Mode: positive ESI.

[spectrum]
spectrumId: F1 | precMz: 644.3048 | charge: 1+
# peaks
284.1397   100 C16H18N3O2+
256.1449   83 C15H18N3O+
399.1673   75 C20H23N4O5+
125.0712   56 C6H9N2O+
129.1024   32
416.1936   30
244.0936   28
644.3021   27 C30H42N7O9+ precursor
527.2251   22
229.1551   21 C11H21N2O3+
159.0919   20 C10H11N2+
229.1189   16
228.1345   14 C10H18N3O3+
120.0810   13
246.1454   13
285.1437   13
302.1140   12
116.0709   11 C5H10NO2+
400.1706   10
110.0713   10 C5H8N3+
285.0876   8
183.1493   8 C10H19N2O+
Call: Likely formula C30H41N7O9 ([M+H]+, ion C30H42N7O9+). Likely class: Polypeptides. Confidence 0.98. Elutes at 2.7 min.
Ranked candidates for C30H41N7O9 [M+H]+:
- CC(C)C(NC(=O)C(CCC(N)=O)NC(=O)C(CC(=O)O)NC(=O)C(Cc1c[nH]c2ccccc12)NC(=O)C1CCCN1)C(=O)O (in silico): 0.21
- something else: 0.79

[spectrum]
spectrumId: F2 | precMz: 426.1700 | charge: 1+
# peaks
150.0586   100 C5H12NO2S+
408.1595   81 C19H26N3O5S+ loss of H2O
231.1132   49 C13H15N2O2+ loss of C6H13NO4S
216.0693   41 C9H14NO3S+
133.0319   40 C5H9O2S+
104.0530   40 C4H10NS+
166.0865   39 C9H12NO2+
277.1187   24 C14H17N2O4+ loss of C5H11NO2S
120.0809   19
168.0658   11 C8H10NO3+
390.1488   11 C19H24N3O4S+ loss of 2 H2O
232.0973   11 C13H14NO3+ loss of C6H14N2O3S
409.1627   9
278.1028   8 C14H16NO5+ loss of C5H12N2OS
170.0636   7 C8H12NOS+
259.1082   6 C14H15N2O3+ loss of C5H13NO3S
362.1537   5 C18H24N3O3S+ loss of CH2O2 + H2O
122.0601   4 C7H8NO+
215.0853   4
186.0916   4
232.1159   3
Call: The ion is C19H28N3O6S+. Likely class: Carboxylic acids and derivatives. Confidence 1.00. Elutes at 2.7 min.

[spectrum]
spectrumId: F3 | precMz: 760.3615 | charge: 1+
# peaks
760.3646   100 C34H50N9O11+ precursor
159.0920   71 C10H11N2+
647.2794   70
211.1445   48 C11H19N2O2+
183.1495   45 C10H19N2O+
284.1398   42 C16H18N3O2+
397.2245   37 C22H29N4O3+
454.2458   30
341.1615   27 C18H21N4O3+
428.1937   23
378.1305   21
743.3362   20 C34H47N8O11+ loss of NH3
630.2536   19
550.2264   18
256.1450   18 C15H18N3O+
541.2770   16
410.1835   15
133.0609   12 C4H9N2O3+
129.1024   11
523.2665   11
610.2995   11
648.2833   11
Call: Likely formula C34H49N9O11 ([M+H]+, ion C34H50N9O11+). Likely class: Polypeptides. Confidence 0.98. Elutes at 2.7 min.

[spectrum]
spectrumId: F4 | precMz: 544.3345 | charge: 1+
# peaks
229.1187   100 C10H17N2O4+
342.2030   34 C16H28N3O5+
227.1758   20 C12H23N2O2+
201.1237   16 C9H17N2O3+
199.1808   15 C11H23N2O+
203.1394   9 C9H19N2O3+
230.1223   6
343.2064   4
316.2237   3
Call: Likely formula C25H45N5O8 ([M+H]+, ion C25H46N5O8+). Confidence 0.99. Elutes at 2.8 min.

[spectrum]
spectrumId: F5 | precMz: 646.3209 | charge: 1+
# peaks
533.2365   100
646.3217   90 C30H44N7O9+ precursor
159.0921   84 C10H11N2+
284.1400   71 C16H18N3O2+
211.1445   60 C11H19N2O2+
183.1496   59 C10H19N2O+
397.2244   36 C22H29N4O3+
454.2459   33
341.1615   29 C18H21N4O3+
256.1449   28 C15H18N3O+
428.1939   25
436.1836   20 C19H26N5O7+
331.1410   18 C16H19N4O4+
534.2392   18
244.1087   17 C13H14N3O2+
515.2263   15
628.3109   14 C30H42N7O8+ loss of H2O
541.2777   14 C27H37N6O6+ loss of C3H7NO3
418.1731   12 C19H24N5O6+
410.1832   11
175.0718   10
193.0823   10
Call: Likely formula C30H43N7O9 ([M+H]+, ion C30H44N7O9+). Confidence 0.99. Elutes at 2.8 min.

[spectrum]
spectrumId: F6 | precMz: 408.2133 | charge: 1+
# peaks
215.1396   100 C10H19N2O3+ loss of C10H11NO3
243.1345   49 C11H19N2O4+ loss of C9H11NO2
277.1188   39 C14H17N2O4+ loss of C6H13NO2
166.0867   15 C9H12NO2+
120.0810   11
231.1134   9 C13H15N2O2+ loss of C7H15NO4
197.1289   6 C10H17N2O2+
216.1432   6
129.1025   6
244.1384   5
102.0552   4 C4H8NO2+
295.1290   4
Call: Likely formula C20H29N3O6 ([M+H]+, ion C20H30N3O6+). Confidence 1.00. Elutes at 2.8 min.

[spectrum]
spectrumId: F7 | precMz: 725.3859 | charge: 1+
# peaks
286.1767   100
212.1034   50 C9H14N3O3+
497.2727   35
211.1445   22 C11H19N2O2+
183.1496   20 C10H19N2O+
422.2406   19
309.1566   12
394.2459   9 C19H32N5O4+
287.1803   8
405.2144   7 C20H29N4O5+
129.1025   6
400.2203   6 C17H30N5O6+
377.2195   4
184.1084   4 C8H14N3O2+
195.0771   4 C9H11N2O3+
229.1552   4 C11H21N2O3+
498.2777   4
167.0818   4 C8H11N2O2+
201.1235   3
189.1237   3
Call: Likely formula C32H52N8O11 ([M+H]+, ion C32H53N8O11+). Likely class: Polypeptides. Confidence 0.95. Elutes at 2.8 min.

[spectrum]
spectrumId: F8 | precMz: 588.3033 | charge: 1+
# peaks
263.1394   100 C14H19N2O3+
197.1288   77 C10H17N2O2+
169.1339   69 C9H17N2O+
166.0867   66 C9H12NO2+
326.1718   62 C15H24N3O5+
211.1445   28 C11H19N2O2+
263.1512   24 C13H19N4O2+
183.1497   20 C10H19N2O+
209.0925   18 C10H13N2O3+
120.0810   17
473.2887   12
129.1025   11
116.0708   10 C5H10NO2+
326.2073   9 C16H28N3O4+
374.1717   9 C19H24N3O5+
181.0977   8 C9H13N2O2+
235.1561   8 C12H19N4O+
264.1427   7
229.1554   7 C11H21N2O3+
327.1750   7
298.1769   6 C14H24N3O4+
198.1322   6
Call: Likely formula C29H41N5O8 ([M+H]+, ion C29H42N5O8+). Likely class: Polypeptides. Confidence 0.99. Elutes at 2.9 min.
Ranked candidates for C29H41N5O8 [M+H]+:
- CC(C)C(NC(=O)C1CCCN1)C(=O)NC(CCC(=O)O)C(=O)N1CCCC1C(=O)NC(Cc1ccccc1)C(=O)O: 0.49
- something else: 0.51

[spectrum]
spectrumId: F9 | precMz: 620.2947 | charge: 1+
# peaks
263.1396   100 C14H19N2O3+
166.0866   17 C9H12NO2+
229.1188   15 C10H17N2O4+
120.0810   8
264.1433   7
209.0925   7 C10H13N2O3+
229.1552   7 C11H21N2O3+
201.1236   5 C9H17N2O3+
129.1024   5
227.1028   4
245.0776   3
Call: The ion is C29H42N5O10+. Confidence 1.00. Elutes at 2.9 min.

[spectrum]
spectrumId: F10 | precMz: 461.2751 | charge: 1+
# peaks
461.2744   100 C22H38N4NaO5+ precursor
364.2214   23
197.1288   12 C10H17N2O2+
169.1339   12 C9H17N2O+
361.1960   7 C17H28N3NaO4+•
263.1395   5 C14H19N2O3+ loss of C8H19N2NaO2
264.1430   3
170.1371   3
360.1919   3 C19H26N3O4+ loss of C3H12NNaO
198.1323   3
251.1373   3 C11H20N2NaO3+
129.1024   2
318.2161   2
348.1904   2
365.2244   2
346.2109   2
362.2006   2
116.0709   2 C5H10NO2+
229.1552   2
120.0810   2
265.1563   1 C17H22NaO+ loss of C5H16N4O4
296.1977   1
Call: Likely formula C22H38N4O5 ([M+Na]+, ion C22H38N4NaO5+). Likely class: Polypeptides. Confidence 0.98. Elutes at 3.0 min.

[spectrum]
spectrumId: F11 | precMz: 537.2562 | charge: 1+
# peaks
295.1294   100 C14H19N2O5+
166.0866   100 C9H12NO2+
408.2137   31 C20H30N3O6+ loss of C5H7NO3
120.0810   29
243.1344   22 C11H19N2O4+
296.1329   10
278.1028   9 C14H16NO5+
261.1449   9 C11H21N2O5+
277.1187   7 C14H17N2O4+
232.0973   7 C13H14NO3+
225.1238   6 C11H17N2O3+
362.2080   6 C19H28N3O4+ loss of C6H9NO5
167.0899   5
129.1023   5
186.0915   4 C12H12NO+
409.2166   4
197.1288   4
152.1073   3
215.1392   3
Call: Likely formula C25H36N4O9 ([M+H]+, ion C25H37N4O9+). Likely class: Carboxylic acids and derivatives. Confidence 1.00. Elutes at 3.1 min.

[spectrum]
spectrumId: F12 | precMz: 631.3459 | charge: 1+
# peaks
211.1445   100 C11H19N2O2+
183.1495   84 C10H19N2O+
330.2029   81 C15H28N3O5+
155.0818   29 C7H11N2O2+
312.1922   17 C15H26N3O4+
127.0868   15 C6H11N2O+
484.2933   15 C26H38N5O4+ loss of C5H9NO4
120.0810   14
284.1398   12 C16H18N3O2+
302.1499   12 C16H20N3O3+
399.2034   11
371.2088   10 C20H27N4O3+
245.1289   9 C14H17N2O2+
217.1340   9 C13H17N2O+
512.2883   8 C27H38N5O5+ loss of C4H9NO3
331.2061   8
229.1546   8 C11H21N2O3+
233.1497   7
477.2715   7 C24H37N4O6+ loss of C7H10N2O2
370.2136   7 C21H28N3O3+
129.1024   6
212.1480   6
Call: Likely formula C31H46N6O8 ([M+H]+, ion C31H47N6O8+). Likely class: Polypeptides. Confidence 0.95. Elutes at 3.1 min.

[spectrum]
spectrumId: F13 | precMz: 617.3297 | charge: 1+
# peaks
211.1444   100 C11H19N2O2+
316.1873   93 C14H26N3O5+
183.1495   90 C10H19N2O+
155.0818   29 C7H11N2O2+
217.1340   29 C13H17N2O+
120.0810   29
273.1355   23 C14H17N4O2+
127.0867   22 C6H11N2O+
302.1503   20 C16H20N3O3+
217.1190   19
129.1023   18
245.1287   18 C14H17N2O2+
484.2926   14
229.1547   13 C11H21N2O3+
284.1397   12 C16H18N3O2+
317.1907   12
116.0709   11 C5H10NO2+
399.2042   11
371.2082   11
274.1555   9 C15H20N3O2+
512.2869   9 C27H38N5O5+ loss of C3H7NO3
245.1402   8 C13H17N4O+
Call: Likely formula C30H44N6O8 ([M+H]+, ion C30H45N6O8+). Likely class: Polypeptides. Confidence 0.94. Elutes at 3.1 min.
Ranked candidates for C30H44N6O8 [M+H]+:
- CC(C)CC(NC(=O)C1CCCN1C(=O)C(Cc1ccccc1)NC(=O)C1CCCN1C(=O)CN)C(=O)NC(CO)C(=O)O (in silico): 0.08
- CCC(C)C(NC(=O)C1CCCN1C(=O)C(Cc1ccccc1)NC(=O)C1CCCN1C(=O)CN)C(=O)NC(CO)C(=O)O (in silico): 0.08
- something else: 0.84

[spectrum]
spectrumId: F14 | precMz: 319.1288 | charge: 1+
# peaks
283.1082   100 C16H15N2O3+ loss of 2 H2O
241.0975   52 C14H13N2O2+ loss of C2H6O3
256.0972   47 C15H14NO3+ loss of CH5NO2
301.1186   16 C16H17N2O4+ loss of H2O
229.0975   16 C13H13N2O2+ loss of C3H6O3
284.1114   11
255.1131   10 C15H15N2O2+ loss of CH2O2 + H2O
302.1028   9 C16H16NO5+ loss of NH3
284.0922   6 C16H14NO4+ loss of H2O + NH3
160.0430   5
226.0738   5
164.0708   5 C9H10NO2+ loss of C7H9NO3
242.1010   5
273.1241   4 C15H17N2O3+ loss of CH2O2
257.1006   4
Call: Likely formula C16H18N2O5 ([M+H]+, ion C16H19N2O5+). Confidence 0.98. Elutes at 3.1 min.
Ranked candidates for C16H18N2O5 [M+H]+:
- C=CC1=C(C)C(=O)NC1(O)C=C1NC(=O)C(CCC(=O)O)=C1C: 0.19
- C=CC1=C(C)C(=O)NC1=CC1(O)NC(=O)C(CCC(=O)O)=C1C: 0.08
- C=CC1=C(C)C(O)(C=C2NC(=O)C(CCC(=O)O)=C2C)NC1=O: 0.06
- something else: 0.67

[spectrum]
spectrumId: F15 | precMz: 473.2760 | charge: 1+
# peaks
360.1924   100 C19H26N3O4+ loss of C6H11NO
183.1495   70 C10H19N2O+
263.1395   53 C14H19N2O3+
211.1444   50 C11H19N2O2+
361.1956   12
126.0552   10 C6H8NO2+
199.1807   8 C11H23N2O+
473.2761   5 C25H37N4O5+ precursor
264.1428   4
195.1131   4
Call: Likely formula C25H36N4O5 ([M+H]+, ion C25H37N4O5+). Likely class: Polypeptides. Confidence 0.97. Elutes at 3.2 min.
Ranked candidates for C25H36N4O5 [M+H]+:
- CCC(C)C(N)C(=O)N1CCCC1C(=O)N1CCCC1C(=O)NC(Cc1ccccc1)C(=O)O (in silico): 0.06
- CC(C)CC(N)C(=O)N1CCCC1C(=O)N1CCCC1C(=O)NC(Cc1ccccc1)C(=O)O (in silico): 0.05
- something else: 0.89

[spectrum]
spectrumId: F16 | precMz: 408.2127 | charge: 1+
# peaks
166.0865   100 C9H12NO2+
390.2030   91 C20H28N3O5+ loss of H2O
243.1343   71 C11H19N2O4+ loss of C9H11NO2
279.1707   69 C15H23N2O3+ loss of C5H7NO3
132.1021   68 C6H14NO2+
198.1127   53 C10H16NO3+
231.1132   49 C13H15N2O2+ loss of C7H15NO4
120.0809   48
277.1185   33 C14H17N2O4+ loss of C6H13NO2
225.1239   14 C11H17N2O3+ loss of C9H13NO3
197.1288   12 C10H17N2O2+
232.0974   12 C13H14NO3+ loss of C7H16N2O3
391.2094   11 C20H29N3O5+•
372.1920   10 C20H26N3O4+ loss of 2 H2O
259.1079   8 C14H15N2O3+ loss of C6H15NO3
408.2144   8 C20H30N3O6+ precursor
344.1974   7 C19H26N3O3+ loss of CH2O2 + H2O
278.1027   7 C14H16NO5+ loss of C6H14N2O
391.1832   7
167.0898   6
280.1746   6
130.0501   6 C5H8NO3+
Call: Likely formula C20H29N3O6 ([M+H]+, ion C20H30N3O6+). Confidence 1.00. Elutes at 3.2 min.
Ranked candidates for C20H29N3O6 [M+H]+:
- CC(C)CC(NC(=O)CCC(N)C(=O)NC(Cc1ccccc1)C(=O)O)C(=O)O (in silico): 0.09
- CCC(C)C(NC(=O)CCC(N)C(=O)O)C(=O)NC(Cc1ccccc1)C(=O)O: 0.06
- something else: 0.85

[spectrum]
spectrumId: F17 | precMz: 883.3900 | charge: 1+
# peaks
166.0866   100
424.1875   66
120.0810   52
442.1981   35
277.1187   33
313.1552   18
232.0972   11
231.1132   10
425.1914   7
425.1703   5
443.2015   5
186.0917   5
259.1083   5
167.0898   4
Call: No confident match or formula. Elutes at 3.4 min.

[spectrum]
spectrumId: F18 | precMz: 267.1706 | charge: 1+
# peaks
162.0917   100 C10H12NO+ loss of C4H11NO2
180.1022   68 C10H14NO2+ loss of C4H9NO
120.0810   58
190.0866   34 C11H12NO2+ loss of C3H11NO
222.1129   28 C12H16NO3+ loss of C2H7N
163.0949   5
181.1057   4
193.1337   3
Call: The ion is C14H23N2O3+. Likely class: Carboxylic acids and derivatives. Confidence 0.99. Elutes at 3.5 min.

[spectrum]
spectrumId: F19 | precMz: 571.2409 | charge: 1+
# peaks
120.0810   100
166.0866   90 C9H12NO2+
553.2301   76 C28H33N4O8+ loss of H2O
360.1560   50 C18H22N3O5+
232.0973   34 C13H14NO3+
186.0917   33 C12H12NO+
406.1617   28 C19H24N3O7+ loss of C9H11NO2
342.1454   25 C18H20N3O4+
388.1512   21 C19H22N3O6+ loss of C9H13NO3
241.0823   19 C10H13N2O5+
554.2357   12
295.1294   12 C14H19N2O5+
223.0717   11 C10H11N2O4+
277.1188   11 C14H17N2O4+
231.1133   7 C13H15N2O2+
535.2200   7 C28H31N4O7+ loss of 2 H2O
361.1600   5
361.1400   5 C18H21N2O6+
130.0501   5 C5H8NO3+
247.1115   5 C18H15O+
315.1343   5 C17H19N2O4+
370.1408   5 C19H20N3O5+
Call: Likely formula C28H34N4O9 ([M+H]+, ion C28H35N4O9+). Likely class: Carboxylic acids and derivatives. Confidence 0.97. Elutes at 3.5 min.

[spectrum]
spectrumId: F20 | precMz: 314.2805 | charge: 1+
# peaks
314.2807   100 C17H36N3O2+ precursor
184.1699   29 C11H22NO+ loss of C6H14N2O
100.0758   15 C5H10NO+
297.2541   3 C17H33N2O2+ loss of NH3
198.1856   3 C12H24NO+ loss of C5H12N2O
296.2698   1 C17H34N3O+ loss of H2O
213.0661   1
185.1732   1
215.2122   1
114.0914   1
171.1495   1
Call: Likely formula C17H35N3O2 ([M+H]+, ion C17H36N3O2+). Confidence 0.96. Elutes at 3.5 min.

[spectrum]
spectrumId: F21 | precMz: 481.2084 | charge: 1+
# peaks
120.0810   100
205.0975   55 C11H13N2O2+
188.0709   36 C11H10NO2+
352.1662   27 C20H22N3O3+ loss of C5H7NO3
277.1188   20 C14H17N2O4+
259.1081   6 C14H15N2O3+
353.1698   4
175.0871   3
316.0584   3
301.1185   3
121.0843   3
Call: Likely formula C25H28N4O6 ([M+H]+, ion C25H29N4O6+). Likely class: Carboxylic acids and derivatives. Confidence 0.95. Elutes at 3.5 min.
Ranked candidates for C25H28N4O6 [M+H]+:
- NC(CCC(=O)NC(Cc1ccccc1)C(=O)NC(Cc1c[nH]c2ccccc12)C(=O)O)C(=O)O (in silico): 0.15
- NC(Cc1ccccc1)C(=O)NC(CCC(=O)O)C(=O)NC(Cc1c[nH]c2ccccc12)C(=O)O: 0.04
- something else: 0.81

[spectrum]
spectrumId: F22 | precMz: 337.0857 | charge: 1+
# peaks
130.0501   100 C5H8NO3+
162.0374   84 C9H8NS+ loss of C6H9NO5
190.0323   77 C10H8NOS+ loss of C5H9NO4
208.0430   59 C10H10NO2S+ loss of C5H7NO3
291.0801   45 C14H15N2O3S+ loss of CH2O2
162.0226   14 C5H8NO3S+ loss of C10H9NO2
163.0410   4
191.0359   4
292.0836   3
146.0602   3
Call: Likely formula C15H16N2O5S ([M+H]+, ion C15H17N2O5S+). Likely class: Carboxylic acids and derivatives. Confidence 0.95. Elutes at 3.5 min.

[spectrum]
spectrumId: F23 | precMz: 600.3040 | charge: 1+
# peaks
318.1455   100 C16H20N3O4+
207.1132   29 C11H15N2O2+
235.1082   24 C12H15N2O3+
336.1559   18 C16H22N3O5+
173.1288   18 C8H17N2O2+
201.1237   13 C9H17N2O3+
417.2139   11 C21H29N4O5+ loss of C9H13NO3
155.1181   10 C8H15N2O+
319.1488   9
389.2190   7
183.1132   7 C9H15N2O2+
120.0810   6
292.1297   5 C14H18N3O4+
166.0866   5 C9H12NO2+
265.1550   4
Call: Likely formula C30H41N5O8 ([M+H]+, ion C30H42N5O8+). Likely class: Carboxylic acids and derivatives. Confidence 1.00. Elutes at 3.7 min.

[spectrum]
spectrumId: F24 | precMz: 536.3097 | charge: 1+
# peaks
326.2082   100 C16H28N3O4+
229.1552   48 C11H21N2O3+
327.2116   10
195.1133   5 C10H15N2O2+
126.0552   3
Call: Likely formula C26H41N5O7 ([M+H]+, ion C26H42N5O7+). Likely class: Polypeptides. Confidence 0.99. Elutes at 3.9 min.
Ranked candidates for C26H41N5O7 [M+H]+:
- CCC(C)C(NC(=O)C1CCCN1C(=O)C1CCCN1C(=O)C(NC(=O)C1CCC(=O)N1)C(C)C)C(=O)O (in silico): 0.10
- CC(C)CC(NC(=O)C1CCCN1C(=O)C1CCCN1C(=O)C(NC(=O)C1CCC(=O)N1)C(C)C)C(=O)O (in silico): 0.06
- something else: 0.84

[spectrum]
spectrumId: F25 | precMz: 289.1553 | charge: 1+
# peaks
188.0709   100 C11H10NO2+ (piece *C(Cc1c[nH]c2ccccc12)C(=O)O)
205.0976   39 C11H13N2O2+ (piece *NC(Cc1c[nH]c2ccccc12)C(=O)O)
159.0920   26 C10H11N2+ tryptophan immonium
243.1496   9 C15H19N2O+ loss of CH2O2
189.0743   6
146.0603   6 C9H8NO+ loss of C7H13NO2
130.0654   4 C9H8N+ indolylmethyl (quinolinium)
187.0870   4 C11H11N2O+ loss of C5H10O2
Call: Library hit: Trp-C5:0; C16H20N2O3; [M+H]+; CCCCC(=O)NC(Cc1c[nH]c2ccccc12)C(=O)O. Elutes at 4.4 min.

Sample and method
Source: Streptomyces sp.
Mass spectrometer: Q Exactive
Run details: time: 14 days; method: C18 reversed phase, positive mode DDA, Q Exactive; material: culture extract; medium: ISP-2 agar; extract: methanol
Study: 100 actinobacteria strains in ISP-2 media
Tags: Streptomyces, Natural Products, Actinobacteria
